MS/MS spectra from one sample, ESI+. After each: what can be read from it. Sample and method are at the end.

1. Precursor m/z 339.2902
322.2827 / 12; 321.2790 / 100 C21H37O2+ (H2O lost); 303.2683 / 22 C21H35O+ (2 H2O lost); 285.2577 / 10 C21H33+ (3 H2O lost); 191.1795 / 20 C14H23+; 179.1431 / 16 C12H19O+;
163.1482 / 20 C12H19+; 151.1483 / 52 C11H19+; 149.1327 / 29 C11H17+; 139.1119 / 10 C9H15O+; 137.1325 / 19 C10H17+; 137.0962 / 22 C9H13O+;
135.1168 / 11 C10H15+; 127.1118 / 11 C8H15O+; 123.1168 / 41 C9H15+; 123.0804 / 13 C8H11O+; 121.1012 / 19 C9H13+; 113.0598 / 14 C6H9O2+;
111.1169 / 12 C8H15+; 111.0806 / 14 C7H11O+; 109.1013 / 80 C8H13+; 107.0855 / 11 C8H11+
Result: Ion formula C21H39O3+; adduct and structure open. RT = 7.9 min

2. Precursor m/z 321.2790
321.2788 / 100 C21H37O2+ precursor; 312.8507 / 10; 303.2677 / 17 C21H35O+ (H2O lost); 281.1359 / 22; 281.0998 / 16; 280.1238 / 23;
193.1587 / 12 C13H21O+; 179.1432 / 14 C12H19O+; 163.1481 / 14 C12H19+; 151.1118 / 14 C10H15O+; 149.1326 / 18 C11H17+; 139.1117 / 16 C9H15O+;
137.0961 / 38 C9H13O+; 135.1168 / 13 C10H15+; 123.1167 / 23 C9H15+; 123.0804 / 13 C8H11O+; 121.1012 / 21 C9H13+; 115.0754 / 11 C6H11O2+;
113.0598 / 24 C6H9O2+; 111.0806 / 21 C7H11O+; 109.1012 / 37 C8H13+; 107.0856 / 10 C8H11+
Result: Ion formula C21H37O2+; adduct and structure open. RT = 7.9 min

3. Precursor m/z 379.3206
379.3209 / 100 C24H43O3+ precursor; 361.3096 / 7 C24H41O2+ (H2O lost); 339.1413 / 7; 209.0786 / 7; 163.1487 / 6 C12H19+; 151.1483 / 12 C11H19+;
149.1326 / 9 C11H17+; 137.1326 / 9 C10H17+; 137.0962 / 10 C9H13O+; 135.1169 / 9 C10H15+; 125.0962 / 6 C8H13O+; 123.1169 / 17 C9H15+;
123.0804 / 15 C8H11O+; 123.0416 / 6; 121.1012 / 13 C9H13+; 115.0754 / 11 C6H11O2+; 113.0598 / 15 C6H9O2+; 111.1169 / 7 C8H15+;
111.0806 / 13 C7H11O+; 109.1013 / 31 C8H13+; 109.0649 / 8 C7H9O+; 101.0597 / 10 C5H9O2+
Result: Ion formula C24H43O3+; adduct and structure open. RT = 8.2 min

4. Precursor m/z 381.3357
364.3292 / 14; 363.3259 / 100 C24H43O2+ (H2O lost); 345.3156 / 23 C24H41O+ (2 H2O lost); 341.1573 / 13; 221.1905 / 12 C15H25O+; 209.0786 / 19;
191.1795 / 23 C14H23+; 177.1639 / 11 C13H21+; 165.1639 / 11 C12H21+; 163.1482 / 18 C12H19+; 151.1483 / 51 C11H19+; 149.1327 / 14 C11H17+;
139.1117 / 11 C9H15O+; 137.1325 / 20 C10H17+; 137.0961 / 15 C9H13O+; 123.1169 / 41 C9H15+; 123.0805 / 13 C8H11O+; 123.0417 / 12;
121.1013 / 14 C9H13+; 111.1169 / 13 C8H15+; 111.0805 / 15 C7H11O+; 109.1013 / 83 C8H13+
Result: Ion C24H45O3+, likely [M+H]+ of C24H44O3; structure open. RT = 8.3 min

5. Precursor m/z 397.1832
397.1833 / 100 C18H30NaO8+ precursor; 357.1505 / 8; 329.1568 / 26 C14H26NaO7+ (C4H4O lost); 323.1466 / 15 C15H24NaO6+ (C3H6O2 lost); 283.1152 / 11 C12H20NaO6+; 267.1204 / 43 C12H20NaO5+;
265.1046 / 11 C12H18NaO5+; 261.0710 / 10; 237.1098 / 36 C11H18NaO4+; 223.0942 / 18 C10H16NaO4+; 209.0785 / 95 C9H14NaO4+; 207.0992 / 39 C10H16NaO3+;
197.0785 / 10 C8H14NaO4+; 195.0990 / 10 C9H16NaO3+; 193.0835 / 35 C9H14NaO3+; 181.0836 / 18 C8H14NaO3+; 179.1043 / 15 C9H16NaO2+; 179.0677 / 11 C8H12NaO3+;
177.0885 / 11 C9H14NaO2+; 137.0573 / 38 C6H10NaO2+; 123.0417 / 68 C5H8NaO2+; 121.0625 / 13 C6H10NaO+
Result: Ion C18H30NaO8+, likely [M+Na]+ of C18H30O8; structure open. RT = 10.7 min

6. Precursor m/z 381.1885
381.1887 / 100 C18H30NaO7+ precursor; 341.1573 / 15 C15H26NaO7+ (C3H4 lost); 339.1421 / 7 C15H24NaO7+ (C3H6 lost); 323.1464 / 9 C15H24NaO6+ (C3H6O lost); 321.1675 / 7 C16H26NaO5+ (C2H4O2 lost); 313.1626 / 10 C14H26NaO6+ (C4H4O lost);
307.1516 / 7 C15H24NaO5+ (C3H6O2 lost); 267.1204 / 13 C12H20NaO5+; 251.1253 / 11 C12H20NaO4+; 251.0891 / 7 C11H16NaO5+; 237.1097 / 8 C11H18NaO4+; 223.0941 / 14 C10H16NaO4+;
209.0785 / 43 C9H14NaO4+; 195.0992 / 10 C9H16NaO3+; 193.0836 / 24 C9H14NaO3+; 191.0290 / 7; 181.0836 / 9 C8H14NaO3+; 179.1044 / 8 C9H16NaO2+;
177.0888 / 11 C9H14NaO2+; 137.0574 / 17 C6H10NaO2+; 123.0417 / 27 C5H8NaO2+; 121.0624 / 8 C6H10NaO+
Result: Ion C18H30NaO7+, likely [M+Na]+ of C18H30O7; structure open. RT = 10.8 min

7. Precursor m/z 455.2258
455.2249 / 100 C21H36NaO9+ precursor; 325.1625 / 33 C15H26NaO6+; 323.1464 / 13 C15H24NaO6+; 295.1520 / 25 C14H24NaO5+; 283.1156 / 13 C12H20NaO6+; 267.1202 / 41 C12H20NaO5+;
265.1419 / 16 C13H22NaO4+; 265.1047 / 13 C12H18NaO5+; 251.1258 / 19 C12H20NaO4+; 251.0891 / 12 C11H16NaO5+; 237.1100 / 23 C11H18NaO4+; 223.0942 / 33 C10H16NaO4+;
211.0941 / 13 C9H16NaO4+; 209.0787 / 88 C9H14NaO4+; 207.0994 / 14 C10H16NaO3+; 195.1000 / 18 C9H16NaO3+; 193.0836 / 27 C9H14NaO3+; 181.0836 / 34 C8H14NaO3+;
137.0574 / 29 C6H10NaO2+; 123.0804 / 19 C8H11O+; 123.0417 / 64 C5H8NaO2+; 121.0624 / 15 C6H10NaO+
Result: Ion C21H36NaO9+, likely [M+Na]+ of C21H36O9; structure open. RT = 10.8 min

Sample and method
Sample origin: Streptomyces sp. YR375
Mass spectrometer: Q Exactive
Study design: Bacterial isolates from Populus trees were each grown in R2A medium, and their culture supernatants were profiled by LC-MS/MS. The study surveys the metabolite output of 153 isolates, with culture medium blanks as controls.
This injection: extract: methanol-water (1:1); strain: Streptomyces sp. YR375; method: C18 reverse phase, positive mode, Q Exactive; material: culture supernatant; medium: R2A
Data set: Populus trees 153 microbial isolates
Keywords: Populus tree, Plant-microbiome
